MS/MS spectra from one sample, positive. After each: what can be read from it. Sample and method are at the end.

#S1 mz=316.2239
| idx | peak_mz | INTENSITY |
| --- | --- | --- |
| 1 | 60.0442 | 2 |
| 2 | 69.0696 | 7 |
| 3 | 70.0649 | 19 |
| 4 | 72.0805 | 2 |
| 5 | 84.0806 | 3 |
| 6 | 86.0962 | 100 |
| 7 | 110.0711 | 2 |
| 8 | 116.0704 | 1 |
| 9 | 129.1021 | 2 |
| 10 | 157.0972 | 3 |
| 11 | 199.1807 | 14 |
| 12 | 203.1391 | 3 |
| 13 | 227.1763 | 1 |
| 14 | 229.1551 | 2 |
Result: Likely formula C15H29N3O4 ([M+H]+, ion C15H30N3O4+). Class: Polypeptides. Confidence 0.97. tR 2.7 min.
Ranked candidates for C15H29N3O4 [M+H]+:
  Ile-Ile-Ala, CCC(C)C(N)C(=O)NC(C(=O)NC(C)C(=O)O)C(C)CC (0.08)
  Leu-Leu-Ala, CC(C)CC(N)C(=O)NC(CC(C)C)C(=O)NC(C)C(=O)O (0.06)
  Ile-Leu-Ala, CCC(C)C(N)C(=O)NC(CC(C)C)C(=O)NC(C)C(=O)O (0.06)
  Leu-Ile-Ala, CCC(C)C(NC(=O)C(N)CC(C)C)C(=O)NC(C)C(=O)O (0.05)
  other (0.75)
Peak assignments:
  199.1807 C11H23N2O+
  86.0962 C5H12N+
  70.0649 C4H8N+
  69.0696 C5H9+

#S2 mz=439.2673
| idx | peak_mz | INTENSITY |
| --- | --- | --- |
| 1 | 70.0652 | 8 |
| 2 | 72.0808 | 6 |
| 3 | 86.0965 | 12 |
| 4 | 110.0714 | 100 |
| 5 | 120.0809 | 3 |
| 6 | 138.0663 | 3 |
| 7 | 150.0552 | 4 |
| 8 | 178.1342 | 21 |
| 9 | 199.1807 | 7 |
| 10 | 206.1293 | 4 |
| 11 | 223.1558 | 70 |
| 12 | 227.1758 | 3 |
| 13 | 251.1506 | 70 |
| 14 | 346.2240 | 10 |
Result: Likely formula C20H34N6O5 ([M+H]+, ion C20H35N6O5+). Class: Polypeptides. Confidence 0.99. tR 2.7 min.
Peak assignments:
  346.2240 C18H28N5O2+ (loss of C2H7NO3)
  251.1506 C12H19N4O2+
  223.1558 C11H19N4O+
  199.1807 C11H23N2O+
  178.1342 C10H16N3+
  110.0714 C5H8N3+
  86.0965 C5H12N+
  72.0808 C4H10N+
  70.0652 C4H8N+

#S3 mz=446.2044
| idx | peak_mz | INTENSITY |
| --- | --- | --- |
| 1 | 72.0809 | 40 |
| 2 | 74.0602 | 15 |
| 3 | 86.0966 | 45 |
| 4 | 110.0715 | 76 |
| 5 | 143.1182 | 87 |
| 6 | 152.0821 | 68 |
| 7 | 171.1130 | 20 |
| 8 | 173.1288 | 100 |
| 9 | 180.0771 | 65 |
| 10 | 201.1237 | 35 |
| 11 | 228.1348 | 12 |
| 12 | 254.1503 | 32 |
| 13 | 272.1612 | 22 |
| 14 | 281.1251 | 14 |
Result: Likely formula C21H27N5O6 ([M+H]+, ion C21H28N5O6+). Class: Polypeptides. Confidence 0.99. tR 3.0 min.
Ranked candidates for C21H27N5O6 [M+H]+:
  CC(=O)NC(Cc1cnc[nH]1)C(=O)NC(C(=O)NC(Cc1ccccc1)C(=O)O)C(C)O (in silico) (0.21)
  other (0.79)
Peak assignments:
  281.1251 C12H17N4O4+
  272.1612 C12H22N3O4+
  254.1503 C12H20N3O3+
  228.1348 C10H18N3O3+
  201.1237 C9H17N2O3+
  180.0771 C8H10N3O2+
  173.1288 C8H17N2O2+
  171.1130 C8H15N2O2+
  152.0821 C7H10N3O+
  143.1182 C7H15N2O+
  110.0715 C5H8N3+
  86.0966 C5H12N+
  74.0602 C3H8NO+
  72.0809 C4H10N+

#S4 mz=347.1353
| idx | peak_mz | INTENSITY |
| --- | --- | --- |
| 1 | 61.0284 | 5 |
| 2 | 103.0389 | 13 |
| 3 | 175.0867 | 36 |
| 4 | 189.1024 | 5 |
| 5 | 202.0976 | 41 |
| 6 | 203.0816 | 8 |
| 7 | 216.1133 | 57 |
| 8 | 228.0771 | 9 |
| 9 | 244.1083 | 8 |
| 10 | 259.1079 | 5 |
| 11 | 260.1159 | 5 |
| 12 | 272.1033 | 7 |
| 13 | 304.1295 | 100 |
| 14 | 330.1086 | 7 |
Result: Ion formula C16H19N4O5+; adduct and structure open. Confidence 0.99. tR 2.4 min.
Peak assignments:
  330.1086 C16H16N3O5+ (loss of NH3)
  304.1295 C15H18N3O4+ (loss of HNCO)
  272.1033 C14H14N3O3+ (loss of C2H5NO2)
  259.1079 C14H15N2O3+ (loss of C2H4N2O2)
  244.1083 C13H14N3O2+
  228.0771 C12H10N3O2+
  216.1133 C12H14N3O+
  203.0816 C11H11N2O2+
  202.0976 C11H12N3O+
  189.1024 C11H13N2O+
  175.0867 C10H11N2O+
  103.0389 C4H7O3+
  61.0284 C2H5O2+

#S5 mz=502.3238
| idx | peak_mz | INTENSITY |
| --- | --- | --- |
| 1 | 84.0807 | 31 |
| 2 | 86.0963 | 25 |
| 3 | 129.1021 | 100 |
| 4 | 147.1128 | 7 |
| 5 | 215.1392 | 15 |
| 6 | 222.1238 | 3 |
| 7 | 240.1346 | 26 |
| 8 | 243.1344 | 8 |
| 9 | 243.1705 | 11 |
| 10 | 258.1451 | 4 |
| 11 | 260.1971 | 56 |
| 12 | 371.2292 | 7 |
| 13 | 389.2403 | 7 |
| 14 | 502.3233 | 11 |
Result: Likely formula C23H43N5O7 ([M+H]+, ion C23H44N5O7+). Confidence 0.95. tR 3.0 min.
Peak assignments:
  502.3233 C23H44N5O7+ (precursor)
  389.2403 C17H33N4O6+
  371.2292 C17H31N4O5+
  260.1971 C12H26N3O3+
  258.1451 C11H20N3O4+
  243.1705 C12H23N2O3+
  243.1344 C11H19N2O4+
  240.1346 C11H18N3O3+
  215.1392 C10H19N2O3+
  147.1128 C6H15N2O2+
  129.1021 C6H13N2O+
  86.0963 C5H12N+
  84.0807 C5H10N+

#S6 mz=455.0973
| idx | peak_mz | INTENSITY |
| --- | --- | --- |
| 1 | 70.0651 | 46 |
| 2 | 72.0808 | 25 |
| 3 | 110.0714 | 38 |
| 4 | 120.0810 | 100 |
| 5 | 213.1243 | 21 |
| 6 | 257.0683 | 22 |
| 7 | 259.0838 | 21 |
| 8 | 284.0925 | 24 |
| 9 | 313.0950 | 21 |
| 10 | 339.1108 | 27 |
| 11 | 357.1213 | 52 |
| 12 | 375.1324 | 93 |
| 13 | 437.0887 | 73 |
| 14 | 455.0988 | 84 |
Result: Ion formula C17H20N4O9P+; adduct and structure open. Confidence 0.94. tR 2.8 min.
Peak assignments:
  455.0988 C17H20N4O9P+ (precursor)
  339.1108 C15H20N2O5P+
  313.0950 C13H18N2O5P+
  284.0925 C16H14NO4+
  259.0838 C10H16N2O4P+
  257.0683 C10H14N2O4P+
  120.0810 C8H10N+
  110.0714 C5H8N3+
  72.0808 C4H10N+
  70.0651 C4H8N+

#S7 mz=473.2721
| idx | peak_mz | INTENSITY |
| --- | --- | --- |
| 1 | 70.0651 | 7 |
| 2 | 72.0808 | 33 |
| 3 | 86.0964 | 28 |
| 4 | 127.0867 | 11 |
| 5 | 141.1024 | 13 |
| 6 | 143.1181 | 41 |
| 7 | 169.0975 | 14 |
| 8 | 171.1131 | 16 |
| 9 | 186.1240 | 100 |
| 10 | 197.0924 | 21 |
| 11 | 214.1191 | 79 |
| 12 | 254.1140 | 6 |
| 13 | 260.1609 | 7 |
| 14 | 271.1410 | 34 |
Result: Likely formula C20H36N6O7 ([M+H]+, ion C20H37N6O7+). Confidence 0.98. tR 3.1 min.
Peak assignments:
  271.1410 C11H19N4O4+
  260.1609 C11H22N3O4+
  254.1140 C11H16N3O4+
  214.1191 C9H16N3O3+
  197.0924 C9H13N2O3+
  186.1240 C8H16N3O2+
  171.1131 C8H15N2O2+
  169.0975 C8H13N2O2+
  143.1181 C7H15N2O+
  141.1024 C7H13N2O+
  127.0867 C6H11N2O+
  86.0964 C5H12N+
  72.0808 C4H10N+
  70.0651 C4H8N+

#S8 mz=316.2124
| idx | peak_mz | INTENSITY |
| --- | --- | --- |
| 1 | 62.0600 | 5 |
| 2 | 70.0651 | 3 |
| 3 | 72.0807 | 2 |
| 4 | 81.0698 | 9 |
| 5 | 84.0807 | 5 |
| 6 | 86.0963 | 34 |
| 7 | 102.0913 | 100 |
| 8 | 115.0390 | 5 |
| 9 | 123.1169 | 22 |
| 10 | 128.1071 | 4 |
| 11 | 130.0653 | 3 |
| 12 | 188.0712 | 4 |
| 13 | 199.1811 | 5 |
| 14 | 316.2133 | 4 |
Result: Likely formula C16H29NO5 ([M+H]+, ion C16H30NO5+). Confidence 0.96. tR 3.1 min.
Ranked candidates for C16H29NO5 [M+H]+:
  COC(=O)CCC(=O)OCCN1C(C)(C)CC(O)CC1(C)C (0.10)
  CC1(C)CC(OC(=O)CCCC(=O)O)CC(C)(C)N1CCO (in silico) (0.04)
  COC(=O)CCC(=O)OC1CC(C)(C)N(CCO)C(C)(C)C1 (in silico) (0.04)
  other (0.82)
Peak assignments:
  316.2133 C16H30NO5+ (precursor)
  128.1071 C7H14NO+
  123.1169 C9H15+
  115.0390 C5H7O3+
  102.0913 C5H12NO+
  86.0963 C5H12N+
  84.0807 C5H10N+
  81.0698 C6H9+
  62.0600 C2H8NO+

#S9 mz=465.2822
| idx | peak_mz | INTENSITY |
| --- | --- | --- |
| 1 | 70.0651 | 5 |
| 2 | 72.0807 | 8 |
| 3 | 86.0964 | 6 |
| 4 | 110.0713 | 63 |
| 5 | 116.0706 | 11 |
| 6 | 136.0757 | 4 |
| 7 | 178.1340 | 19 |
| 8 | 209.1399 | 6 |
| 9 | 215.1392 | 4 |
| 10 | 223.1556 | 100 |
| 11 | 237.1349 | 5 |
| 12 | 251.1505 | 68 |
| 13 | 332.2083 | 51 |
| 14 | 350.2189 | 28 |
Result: Likely formula C22H36N6O5 ([M+H]+, ion C22H37N6O5+). Class: Polypeptides. Confidence 0.98. tR 2.6 min.
Peak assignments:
  350.2189 C17H28N5O3+
  332.2083 C17H26N5O2+
  251.1505 C12H19N4O2+
  237.1349 C11H17N4O2+
  223.1556 C11H19N4O+
  215.1392 C10H19N2O3+
  209.1399 C10H17N4O+
  178.1340 C10H16N3+
  136.0757 C8H10NO+
  116.0706 C5H10NO2+
  110.0713 C5H8N3+
  86.0964 C5H12N+
  72.0807 C4H10N+
  70.0651 C4H8N+

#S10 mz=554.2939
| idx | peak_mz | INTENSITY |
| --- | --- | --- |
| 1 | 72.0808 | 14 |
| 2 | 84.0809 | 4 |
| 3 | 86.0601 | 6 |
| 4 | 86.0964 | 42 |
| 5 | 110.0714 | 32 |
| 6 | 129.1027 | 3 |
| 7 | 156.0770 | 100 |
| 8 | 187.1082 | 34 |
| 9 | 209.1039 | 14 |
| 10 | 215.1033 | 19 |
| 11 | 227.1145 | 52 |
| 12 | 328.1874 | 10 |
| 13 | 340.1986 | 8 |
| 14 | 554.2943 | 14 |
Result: Likely formula C24H39N7O8 ([M+H]+, ion C24H40N7O8+). Class: Carboxylic acids and derivatives. Confidence 0.98. tR 2.6 min.
Peak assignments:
  554.2943 C24H40N7O8+ (precursor)
  340.1986 C15H26N5O4+
  227.1145 C9H15N4O3+
  209.1039 C9H13N4O2+
  187.1082 C8H15N2O3+
  156.0770 C6H10N3O2+
  110.0714 C5H8N3+
  86.0964 C5H12N+
  86.0601 C4H8NO+
  72.0808 C4H10N+

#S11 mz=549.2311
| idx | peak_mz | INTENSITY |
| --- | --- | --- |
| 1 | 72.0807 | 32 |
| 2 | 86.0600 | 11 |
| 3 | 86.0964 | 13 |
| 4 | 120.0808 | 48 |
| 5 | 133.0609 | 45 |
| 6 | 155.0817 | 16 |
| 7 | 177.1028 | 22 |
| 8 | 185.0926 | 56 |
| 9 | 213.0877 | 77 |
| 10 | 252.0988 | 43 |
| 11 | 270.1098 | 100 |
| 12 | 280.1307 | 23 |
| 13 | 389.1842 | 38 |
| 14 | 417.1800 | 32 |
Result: Likely formula C24H32N6O9 ([M+H]+, ion C24H33N6O9+). Confidence 0.97. tR 2.6 min.
Peak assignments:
  280.1307 C15H20O5+•
  270.1098 C13H18O6+•
  252.0988 C11H14N3O4+
  185.0926 C8H13N2O3+
  177.1028 C10H13N2O+
  155.0817 C7H11N2O2+
  133.0609 C4H9N2O3+
  120.0808 C8H10N+
  86.0964 C5H12N+
  86.0600 C4H8NO+
  72.0807 C4H10N+

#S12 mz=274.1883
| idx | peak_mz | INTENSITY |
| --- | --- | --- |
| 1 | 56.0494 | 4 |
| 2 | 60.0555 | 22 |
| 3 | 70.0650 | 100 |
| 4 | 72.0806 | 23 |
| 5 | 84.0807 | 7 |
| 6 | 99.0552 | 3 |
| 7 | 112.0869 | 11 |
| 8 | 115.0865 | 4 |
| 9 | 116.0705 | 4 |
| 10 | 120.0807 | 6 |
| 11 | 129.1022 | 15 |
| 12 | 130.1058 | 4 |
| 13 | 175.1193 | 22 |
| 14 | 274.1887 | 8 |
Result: Likely formula C11H23N5O3 ([M+H]+, ion C11H24N5O3+). Class: Carboxylic acids and derivatives. Confidence 0.97. tR 2.4 min.
Ranked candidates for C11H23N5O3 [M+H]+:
  Arg-Val, CC(C)C(NC(=O)C(N)CCCNC(=N)N)C(=O)O (0.10)
  other (0.90)
Peak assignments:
  274.1887 C11H24N5O3+ (precursor)
  175.1193 C6H15N4O2+ (loss of C5H9NO)
  129.1022 C6H13N2O+
  120.0807 C8H10N+
  116.0705 C5H10NO2+
  112.0869 C5H10N3+
  84.0807 C5H10N+
  72.0806 C4H10N+
  70.0650 C4H8N+

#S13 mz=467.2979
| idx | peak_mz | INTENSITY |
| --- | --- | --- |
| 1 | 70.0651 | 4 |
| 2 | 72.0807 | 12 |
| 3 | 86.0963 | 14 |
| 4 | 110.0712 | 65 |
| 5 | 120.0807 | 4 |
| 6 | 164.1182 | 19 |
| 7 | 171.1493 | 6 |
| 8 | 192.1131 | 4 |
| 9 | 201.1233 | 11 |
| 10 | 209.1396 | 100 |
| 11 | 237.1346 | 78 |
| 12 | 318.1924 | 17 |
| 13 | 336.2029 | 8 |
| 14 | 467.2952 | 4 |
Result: Likely formula C22H38N6O5 ([M+H]+, ion C22H39N6O5+). Class: Polypeptides. Confidence 0.90. tR 3.0 min.
Peak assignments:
  467.2952 C22H39N6O5+ (precursor)
  336.2029 C16H26N5O3+
  318.1924 C16H24N5O2+
  237.1346 C11H17N4O2+
  209.1396 C10H17N4O+
  201.1233 C9H17N2O3+
  171.1493 C9H19N2O+
  164.1182 C9H14N3+
  110.0712 C5H8N3+
  86.0963 C5H12N+
  72.0807 C4H10N+
  70.0651 C4H8N+

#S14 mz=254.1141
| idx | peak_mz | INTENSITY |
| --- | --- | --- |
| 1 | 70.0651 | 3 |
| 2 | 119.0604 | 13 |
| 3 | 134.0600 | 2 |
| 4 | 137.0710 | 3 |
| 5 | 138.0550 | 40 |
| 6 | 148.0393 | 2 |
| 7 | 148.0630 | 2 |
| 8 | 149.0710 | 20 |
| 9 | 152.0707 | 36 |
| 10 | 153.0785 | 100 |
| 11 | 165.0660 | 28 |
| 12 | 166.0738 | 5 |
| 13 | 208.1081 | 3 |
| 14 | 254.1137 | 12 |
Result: Ion formula C11H16N3O4+; adduct and structure open. Class: Pyridines and derivatives. Confidence 0.96. tR 2.5 min.
Peak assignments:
  254.1137 C11H16N3O4+ (precursor)
  165.0660 C8H9N2O2+ (loss of C3H7NO2)
  153.0785 C8H11NO2+•
  152.0707 C8H10NO2+
  149.0710 C8H9N2O+
  138.0550 C7H8NO2+
  119.0604 C7H7N2+

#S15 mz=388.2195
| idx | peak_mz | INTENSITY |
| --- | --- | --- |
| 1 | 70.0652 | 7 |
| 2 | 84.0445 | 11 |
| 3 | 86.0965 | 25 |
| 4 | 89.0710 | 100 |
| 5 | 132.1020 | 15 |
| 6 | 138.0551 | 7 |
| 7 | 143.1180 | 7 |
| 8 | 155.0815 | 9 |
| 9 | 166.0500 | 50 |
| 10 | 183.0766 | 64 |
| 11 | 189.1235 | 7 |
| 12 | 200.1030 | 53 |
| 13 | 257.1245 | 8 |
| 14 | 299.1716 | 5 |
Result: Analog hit: Valine, L-alanyl-L-glutaminylglycyl- | CC(N)C(=O)NC(CCC(N)=O)C(=O)NCC(=O)NC(C(=O)O)C(C)C | [M+H]+ | delta +14.0157 | +CH2. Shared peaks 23, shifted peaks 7. Formula C16H29N5O6, [M+H]+. The scaffold is a hypothesis. tR 2.4 min.
Peak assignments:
  299.1716 C13H23N4O4+ (loss of C3H7NO2)
  257.1245 C10H17N4O4+
  200.1030 C8H14N3O3+
  189.1235 C8H17N2O3+
  183.0766 C8H11N2O3+
  166.0500 C8H8NO3+
  155.0815 C7H11N2O2+
  143.1180 C7H15N2O+
  138.0551 C7H8NO2+
  132.1020 C6H14NO2+
  89.0710 C3H9N2O+
  86.0965 C5H12N+
  84.0445 C4H6NO+
  70.0652 C4H8N+

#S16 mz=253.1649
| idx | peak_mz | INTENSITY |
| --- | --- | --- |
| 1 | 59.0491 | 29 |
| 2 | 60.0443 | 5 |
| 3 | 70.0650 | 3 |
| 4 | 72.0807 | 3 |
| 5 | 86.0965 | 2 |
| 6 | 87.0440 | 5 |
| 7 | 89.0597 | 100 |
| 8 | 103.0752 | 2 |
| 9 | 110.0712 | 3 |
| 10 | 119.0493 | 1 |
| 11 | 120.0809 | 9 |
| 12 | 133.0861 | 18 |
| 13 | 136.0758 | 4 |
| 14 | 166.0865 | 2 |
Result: Likely formula C11H24O6 ([M+H]+, ion C11H25O6+). Confidence 0.95. tR 2.9 min.
Ranked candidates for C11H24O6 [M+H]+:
  CC(CO)OCCOCCOCCOCCO (in silico) (0.11)
  other (0.89)
Peak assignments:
  89.0597 C4H9O2+
  87.0440 C4H7O2+
  59.0491 C3H7O+

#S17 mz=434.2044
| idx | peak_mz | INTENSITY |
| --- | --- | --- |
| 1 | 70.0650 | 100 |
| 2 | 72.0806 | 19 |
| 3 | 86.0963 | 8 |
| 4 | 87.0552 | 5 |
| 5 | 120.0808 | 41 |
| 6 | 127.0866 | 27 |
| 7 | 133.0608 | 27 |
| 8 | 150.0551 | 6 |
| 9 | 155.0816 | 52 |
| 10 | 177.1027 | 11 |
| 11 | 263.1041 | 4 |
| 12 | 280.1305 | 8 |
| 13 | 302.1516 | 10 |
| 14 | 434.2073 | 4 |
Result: Likely formula C20H27N5O6 ([M+H]+, ion C20H28N5O6+). Class: Polypeptides. Confidence 0.97. tR 2.4 min.
Ranked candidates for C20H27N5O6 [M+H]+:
  NC(=O)CC(NC(=O)C(Cc1ccccc1)NC(=O)CNC(=O)C1CCCN1)C(=O)O (in silico) (0.16)
  other (0.84)
Peak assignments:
  434.2073 C20H28N5O6+ (precursor)
  177.1027 C10H13N2O+
  155.0816 C7H11N2O2+
  150.0551 C8H8NO2+
  133.0608 C4H9N2O3+
  127.0866 C6H11N2O+
  120.0808 C8H10N+
  87.0552 C3H7N2O+
  86.0963 C5H12N+
  72.0806 C4H10N+
  70.0650 C4H8N+

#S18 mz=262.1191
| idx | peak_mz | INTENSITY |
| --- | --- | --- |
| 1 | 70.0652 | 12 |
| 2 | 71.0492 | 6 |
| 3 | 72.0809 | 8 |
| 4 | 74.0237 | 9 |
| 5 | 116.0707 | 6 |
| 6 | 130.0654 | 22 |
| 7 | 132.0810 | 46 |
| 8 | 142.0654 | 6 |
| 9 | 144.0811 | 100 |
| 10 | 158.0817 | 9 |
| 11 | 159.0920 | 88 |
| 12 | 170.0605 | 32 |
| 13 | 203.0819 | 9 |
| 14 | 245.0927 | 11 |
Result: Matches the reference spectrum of Trp-gly. Formula C13H15N3O3, ion [M+H]+, structure NC(Cc1c[nH]c2ccccc12)C(=O)NCC(=O)O. tR 2.5 min.
Peak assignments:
  245.0927 C13H13N2O3+ (loss of NH3)
  203.0819 C11H11N2O2+ (loss of C2H5NO)
  170.0605 C11H8NO+ (loss of C2H8N2O2)
  159.0920 C10H11N2+ tryptophan immonium
  158.0817 C7H12NO3+
  144.0811 C10H10N+
  142.0654 C10H8N+
  132.0810 C9H10N+
  130.0654 C9H8N+ indolylmethyl (quinolinium)
  74.0237 C2H4NO2+

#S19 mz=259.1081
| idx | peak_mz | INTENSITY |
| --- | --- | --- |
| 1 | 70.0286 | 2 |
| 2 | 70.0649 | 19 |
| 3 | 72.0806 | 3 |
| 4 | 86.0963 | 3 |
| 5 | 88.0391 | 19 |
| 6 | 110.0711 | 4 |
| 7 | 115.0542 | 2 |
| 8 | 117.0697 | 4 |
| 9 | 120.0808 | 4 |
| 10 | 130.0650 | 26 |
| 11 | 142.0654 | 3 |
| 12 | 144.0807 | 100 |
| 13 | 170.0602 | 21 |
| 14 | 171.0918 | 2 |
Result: Ion formula C14H15N2O3+; adduct and structure open. Confidence 0.99. tR 2.5 min.
Peak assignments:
  170.0602 C11H8NO+ (loss of C3H7NO2)
  144.0807 C10H10N+
  130.0650 C9H8N+
  120.0808 C8H10N+
  88.0391 C3H6NO2+
  70.0649 C4H8N+

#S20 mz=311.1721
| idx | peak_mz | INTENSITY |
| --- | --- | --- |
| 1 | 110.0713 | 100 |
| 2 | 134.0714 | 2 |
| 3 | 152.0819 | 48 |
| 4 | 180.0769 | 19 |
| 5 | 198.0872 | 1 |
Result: Likely formula C14H22N4O4 ([M+H]+, ion C14H23N4O4+). Confidence 0.99. tR 2.9 min.
Peak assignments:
  180.0769 C8H10N3O2+
  152.0819 C7H10N3O+
  110.0713 C5H8N3+

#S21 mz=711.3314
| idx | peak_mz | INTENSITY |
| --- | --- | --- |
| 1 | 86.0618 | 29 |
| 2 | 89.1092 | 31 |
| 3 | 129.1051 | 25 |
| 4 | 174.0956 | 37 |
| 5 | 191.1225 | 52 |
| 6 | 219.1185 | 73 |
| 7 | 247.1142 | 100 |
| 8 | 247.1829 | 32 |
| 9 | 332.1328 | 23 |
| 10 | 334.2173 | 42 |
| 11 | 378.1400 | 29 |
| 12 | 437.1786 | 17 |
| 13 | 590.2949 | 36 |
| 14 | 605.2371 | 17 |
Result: Unassigned. tR 2.6 min.

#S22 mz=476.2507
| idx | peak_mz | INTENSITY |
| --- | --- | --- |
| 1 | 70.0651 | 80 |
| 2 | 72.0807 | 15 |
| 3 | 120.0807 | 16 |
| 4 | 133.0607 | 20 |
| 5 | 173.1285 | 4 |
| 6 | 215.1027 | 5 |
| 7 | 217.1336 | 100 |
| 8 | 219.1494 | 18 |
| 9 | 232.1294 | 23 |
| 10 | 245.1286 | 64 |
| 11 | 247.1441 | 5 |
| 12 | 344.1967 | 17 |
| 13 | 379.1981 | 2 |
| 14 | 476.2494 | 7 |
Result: Likely formula C23H33N5O6 ([M+H]+, ion C23H34N5O6+). Class: Polypeptides. Confidence 1.00. tR 3.0 min.
Ranked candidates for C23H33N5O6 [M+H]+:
  CC(C)C(NC(=O)C(Cc1ccccc1)NC(=O)C1CCCN1)C(=O)NC(CC(N)=O)C(=O)O (in silico) (0.24)
  other (0.76)
Peak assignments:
  476.2494 C23H34N5O6+ (precursor)
  344.1967 C19H26N3O3+
  247.1441 C14H19N2O2+
  245.1286 C14H17N2O2+
  232.1294 C9H18N3O4+
  219.1494 C13H19N2O+
  217.1336 C13H17N2O+
  215.1027 C9H15N2O4+
  173.1285 C8H17N2O2+
  133.0607 C4H9N2O3+
  120.0807 C8H10N+
  72.0807 C4H10N+
  70.0651 C4H8N+

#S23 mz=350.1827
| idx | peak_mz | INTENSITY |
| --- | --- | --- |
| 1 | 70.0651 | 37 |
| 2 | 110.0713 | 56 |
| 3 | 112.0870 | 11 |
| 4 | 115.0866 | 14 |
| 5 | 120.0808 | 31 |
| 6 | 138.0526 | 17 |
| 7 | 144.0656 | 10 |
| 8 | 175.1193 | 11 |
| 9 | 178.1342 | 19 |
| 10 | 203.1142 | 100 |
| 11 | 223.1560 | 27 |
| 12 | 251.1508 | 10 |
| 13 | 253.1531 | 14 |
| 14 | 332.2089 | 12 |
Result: Likely formula C16H23N5O4 ([M+H]+, ion C16H24N5O4+). Class: Carboxylic acids and derivatives. Confidence 0.98. tR 3.0 min.
Ranked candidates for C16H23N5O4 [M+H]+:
  N=C(N)NCCCC(NC=O)C(=O)NC(Cc1ccccc1)C(=O)O (in silico) (0.21)
  other (0.79)
Peak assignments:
  253.1531 C11H19N5O2+•
  251.1508 C12H19N4O2+ (loss of C4H5NO2)
  223.1560 C11H19N4O+
  203.1142 C7H15N4O3+
  178.1342 C10H16N3+
  175.1193 C6H15N4O2+
  144.0656 C6H10NO3+
  120.0808 C8H10N+
  115.0866 C5H11N2O+
  112.0870 C5H10N3+
  110.0713 C5H8N3+
  70.0651 C4H8N+

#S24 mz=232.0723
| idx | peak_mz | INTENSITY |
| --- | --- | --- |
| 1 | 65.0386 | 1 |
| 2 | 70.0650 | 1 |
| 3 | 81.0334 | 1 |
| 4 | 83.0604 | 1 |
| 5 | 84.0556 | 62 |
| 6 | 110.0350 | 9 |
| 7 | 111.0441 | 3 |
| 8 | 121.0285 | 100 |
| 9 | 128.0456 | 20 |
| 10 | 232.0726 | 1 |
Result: Likely formula C11H9N3O3 ([M+H]+, ion C11H10N3O3+). Confidence 0.76. tR 2.5 min.
Peak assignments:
  232.0726 C11H10N3O3+ (precursor)
  128.0456 C4H6N3O2+
  121.0285 C7H5O2+
  110.0350 C4H4N3O+
  84.0556 C3H6N3+

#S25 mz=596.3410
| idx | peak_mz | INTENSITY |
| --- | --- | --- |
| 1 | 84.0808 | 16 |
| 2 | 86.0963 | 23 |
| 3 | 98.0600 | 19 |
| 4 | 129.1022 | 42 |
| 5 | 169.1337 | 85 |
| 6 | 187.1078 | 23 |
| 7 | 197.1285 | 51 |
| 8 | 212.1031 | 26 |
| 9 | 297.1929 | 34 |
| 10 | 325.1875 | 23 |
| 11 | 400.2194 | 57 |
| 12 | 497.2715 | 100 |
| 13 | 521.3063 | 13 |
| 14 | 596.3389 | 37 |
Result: Likely formula C27H45N7O8 ([M+H]+, ion C27H46N7O8+). Confidence 0.97. tR 2.9 min.
Peak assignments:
  596.3389 C27H46N7O8+ (precursor)
  497.2715 C22H37N6O7+ (loss of C5H9NO)
  400.2194 C17H30N5O6+
  325.1875 C15H25N4O4+
  297.1929 C14H25N4O3+
  212.1031 C9H14N3O3+
  197.1285 C10H17N2O2+
  187.1078 C8H15N2O3+
  169.1337 C9H17N2O+
  129.1022 C6H13N2O+
  98.0600 C5H8NO+
  86.0963 C5H12N+
  84.0808 C5H10N+

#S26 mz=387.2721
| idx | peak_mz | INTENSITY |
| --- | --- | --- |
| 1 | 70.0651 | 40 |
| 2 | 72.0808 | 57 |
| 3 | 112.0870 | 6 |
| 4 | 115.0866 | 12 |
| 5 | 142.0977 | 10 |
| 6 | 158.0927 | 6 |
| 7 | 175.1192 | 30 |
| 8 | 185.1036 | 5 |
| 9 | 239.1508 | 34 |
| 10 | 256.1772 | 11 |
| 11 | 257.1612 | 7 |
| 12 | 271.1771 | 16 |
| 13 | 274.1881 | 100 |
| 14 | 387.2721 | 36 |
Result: Ion formula C17H35N6O4+; adduct and structure open. Class: Polypeptides. Confidence 1.00. tR 2.6 min.
Peak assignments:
  387.2721 C17H35N6O4+ (precursor)
  274.1881 C11H24N5O3+
  271.1771 C12H23N4O3+
  257.1612 C11H21N4O3+
  256.1772 C11H22N5O2+
  239.1508 C11H19N4O2+
  185.1036 C7H13N4O2+
  175.1192 C6H15N4O2+
  158.0927 C6H12N3O2+
  142.0977 C6H12N3O+
  115.0866 C5H11N2O+
  112.0870 C5H10N3+
  72.0808 C4H10N+
  70.0651 C4H8N+

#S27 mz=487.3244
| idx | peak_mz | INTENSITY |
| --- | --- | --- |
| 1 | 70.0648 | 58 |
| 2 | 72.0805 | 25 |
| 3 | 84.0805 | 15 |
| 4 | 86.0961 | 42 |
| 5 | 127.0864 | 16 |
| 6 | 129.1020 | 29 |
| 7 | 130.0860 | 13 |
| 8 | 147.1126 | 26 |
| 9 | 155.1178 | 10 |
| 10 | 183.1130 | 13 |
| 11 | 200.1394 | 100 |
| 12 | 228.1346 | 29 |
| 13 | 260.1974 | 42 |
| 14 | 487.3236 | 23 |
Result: Likely formula C22H42N6O6 ([M+H]+, ion C22H43N6O6+). Confidence 0.96. tR 2.4 min.
Peak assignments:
  487.3236 C22H43N6O6+ (precursor)
  260.1974 C12H26N3O3+
  228.1346 C10H18N3O3+
  200.1394 C9H18N3O2+
  183.1130 C9H15N2O2+
  155.1178 C8H15N2O+
  147.1126 C6H15N2O2+
  130.0860 C6H12NO2+
  129.1020 C6H13N2O+
  127.0864 C6H11N2O+
  86.0961 C5H12N+
  84.0805 C5H10N+
  72.0805 C4H10N+
  70.0648 C4H8N+

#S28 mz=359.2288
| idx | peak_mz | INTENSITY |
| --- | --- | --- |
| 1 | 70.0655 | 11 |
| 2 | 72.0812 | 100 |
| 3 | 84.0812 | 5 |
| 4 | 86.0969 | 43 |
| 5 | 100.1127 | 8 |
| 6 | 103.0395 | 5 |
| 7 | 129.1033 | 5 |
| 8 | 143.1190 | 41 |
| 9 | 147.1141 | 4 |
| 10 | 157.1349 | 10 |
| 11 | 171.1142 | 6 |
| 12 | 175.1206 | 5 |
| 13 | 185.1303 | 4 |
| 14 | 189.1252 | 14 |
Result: Likely formula C16H30N4O5 ([M+H]+, ion C16H31N4O5+). Confidence 0.93. tR 3.1 min.
Peak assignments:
  189.1252 C11H15N3+•
  129.1033 C6H13N2O+
  103.0395 C4H7O3+
  100.1127 C6H14N+
  86.0969 C5H12N+
  84.0812 C5H10N+
  72.0812 C4H10N+
  70.0655 C4H8N+

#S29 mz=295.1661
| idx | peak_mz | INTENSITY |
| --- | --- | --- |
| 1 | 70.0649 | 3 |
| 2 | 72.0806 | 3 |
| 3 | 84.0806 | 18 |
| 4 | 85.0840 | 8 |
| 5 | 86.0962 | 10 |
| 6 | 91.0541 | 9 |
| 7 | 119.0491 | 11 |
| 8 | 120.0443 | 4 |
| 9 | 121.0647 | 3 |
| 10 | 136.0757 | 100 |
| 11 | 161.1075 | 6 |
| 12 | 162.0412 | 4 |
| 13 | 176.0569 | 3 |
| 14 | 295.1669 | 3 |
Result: Tentative: H-Tyr-Leu-OH (C15H22N2O4, [M+H]+), O=C(NC(CC(C)C)C(=O)O)C(N)Cc1ccc(O)cc1, or a close isomer. Ambiguous: H-Tyr-Ile-OH (CCC(C)C(NC(=O)C(N)Cc1ccc(O)cc1)C(=O)O) fits too. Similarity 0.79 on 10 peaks. tR 2.7 min.
Peak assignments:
  295.1669 C15H23N2O4+ (precursor)
  136.0757 C8H10NO+
  121.0647 C8H9O+
  119.0491 C8H7O+
  91.0541 C7H7+
  86.0962 C5H12N+
  84.0806 C5H10N+
  72.0806 C4H10N+
  70.0649 C4H8N+

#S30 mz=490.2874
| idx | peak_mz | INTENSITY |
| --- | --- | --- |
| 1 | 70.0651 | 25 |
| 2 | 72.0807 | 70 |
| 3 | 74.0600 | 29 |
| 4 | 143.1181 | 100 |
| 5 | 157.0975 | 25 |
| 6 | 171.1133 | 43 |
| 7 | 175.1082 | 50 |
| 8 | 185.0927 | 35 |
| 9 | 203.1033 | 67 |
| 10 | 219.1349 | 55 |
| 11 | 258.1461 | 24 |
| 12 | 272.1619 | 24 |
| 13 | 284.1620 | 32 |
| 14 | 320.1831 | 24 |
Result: Likely formula C21H39N5O8 ([M+H]+, ion C21H40N5O8+). Class: Carboxylic acids and derivatives. Confidence 0.96. tR 2.6 min.
Peak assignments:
  284.1620 C15H24O5+•
  219.1349 C9H19N2O4+
  203.1033 C8H15N2O4+
  185.0927 C8H13N2O3+
  175.1082 C7H15N2O3+
  171.1133 C8H15N2O2+
  157.0975 C7H13N2O2+
  143.1181 C7H15N2O+
  74.0600 C3H8NO+
  72.0807 C4H10N+
  70.0651 C4H8N+

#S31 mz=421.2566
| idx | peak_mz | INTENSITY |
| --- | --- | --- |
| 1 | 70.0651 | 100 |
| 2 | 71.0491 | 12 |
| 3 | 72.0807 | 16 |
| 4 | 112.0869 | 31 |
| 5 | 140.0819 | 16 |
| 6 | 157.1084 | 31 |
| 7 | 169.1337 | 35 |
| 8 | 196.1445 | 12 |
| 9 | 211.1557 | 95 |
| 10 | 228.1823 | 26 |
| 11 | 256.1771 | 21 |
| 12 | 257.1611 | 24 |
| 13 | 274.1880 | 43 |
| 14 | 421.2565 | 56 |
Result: Likely formula C20H32N6O4 ([M+H]+, ion C20H33N6O4+). Class: Polypeptides. Confidence 0.98. tR 2.6 min.
Ranked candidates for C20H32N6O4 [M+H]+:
  Arg-Val-Phe, CC(C)C(NC(=O)C(N)CCCN=C(N)N)C(=O)NC(Cc1ccccc1)C(=O)O (0.49)
  other (0.51)
Peak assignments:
  421.2565 C20H33N6O4+ (precursor)
  274.1880 C11H24N5O3+
  257.1611 C11H21N4O3+
  256.1771 C11H22N5O2+
  228.1823 C10H22N5O+
  211.1557 C10H19N4O+
  196.1445 C10H18N3O+
  169.1337 C9H17N2O+
  157.1084 C6H13N4O+
  140.0819 C6H10N3O+
  112.0869 C5H10N3+
  72.0807 C4H10N+
  71.0491 C4H7O+
  70.0651 C4H8N+

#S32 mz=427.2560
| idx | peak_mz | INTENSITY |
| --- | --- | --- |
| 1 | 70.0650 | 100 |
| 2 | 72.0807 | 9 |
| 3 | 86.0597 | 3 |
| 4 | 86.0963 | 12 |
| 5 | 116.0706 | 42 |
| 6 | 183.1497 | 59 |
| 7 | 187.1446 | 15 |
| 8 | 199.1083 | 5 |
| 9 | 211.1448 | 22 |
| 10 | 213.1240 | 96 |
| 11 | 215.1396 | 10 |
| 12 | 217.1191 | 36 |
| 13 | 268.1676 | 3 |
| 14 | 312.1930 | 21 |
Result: Likely formula C20H34N4O6 ([M+H]+, ion C20H35N4O6+). Confidence 0.97. tR 2.8 min.
Peak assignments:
  217.1191 C9H17N2O4+
  215.1396 C10H19N2O3+
  213.1240 C10H17N2O3+
  211.1448 C11H19N2O2+
  199.1083 C9H15N2O3+
  187.1446 C9H19N2O2+
  183.1497 C10H19N2O+
  116.0706 C5H10NO2+
  86.0963 C5H12N+
  72.0807 C4H10N+
  70.0650 C4H8N+

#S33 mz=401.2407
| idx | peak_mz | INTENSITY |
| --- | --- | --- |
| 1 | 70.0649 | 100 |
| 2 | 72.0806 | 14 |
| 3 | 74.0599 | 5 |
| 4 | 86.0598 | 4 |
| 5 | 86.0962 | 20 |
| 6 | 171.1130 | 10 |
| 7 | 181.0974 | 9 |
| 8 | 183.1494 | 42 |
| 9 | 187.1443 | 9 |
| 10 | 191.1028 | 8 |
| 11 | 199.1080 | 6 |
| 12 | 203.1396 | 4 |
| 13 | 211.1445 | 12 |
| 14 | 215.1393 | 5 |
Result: Likely formula C18H32N4O6 ([M+H]+, ion C18H33N4O6+). Class: Polypeptides. Confidence 0.95. tR 2.5 min.
Ranked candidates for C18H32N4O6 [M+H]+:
  CC(C)CC(NC(=O)C1CCCN1C(=O)C(N)C(C)O)C(=O)NC(C)C(=O)O (in silico) (0.07)
  CCC(C)C(NC(=O)C1CCCN1C(=O)C(N)C(C)O)C(=O)NC(C)C(=O)O (in silico) (0.07)
  other (0.86)
Peak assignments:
  215.1393 C10H19N2O3+
  211.1445 C11H19N2O2+
  199.1080 C9H15N2O3+
  191.1028 C7H15N2O4+
  187.1443 C9H19N2O2+
  183.1494 C10H19N2O+
  181.0974 C9H13N2O2+
  171.1130 C8H15N2O2+
  86.0962 C5H12N+
  74.0599 C3H8NO+
  72.0806 C4H10N+
  70.0649 C4H8N+

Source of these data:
Organism or sample type: Burkholderia
Mass spectrometer: Orbitrap ID-X
Genotype: empty vector control
Method: Orbitrap ID-X LC-MS/MS
Extract: XAD resin
Data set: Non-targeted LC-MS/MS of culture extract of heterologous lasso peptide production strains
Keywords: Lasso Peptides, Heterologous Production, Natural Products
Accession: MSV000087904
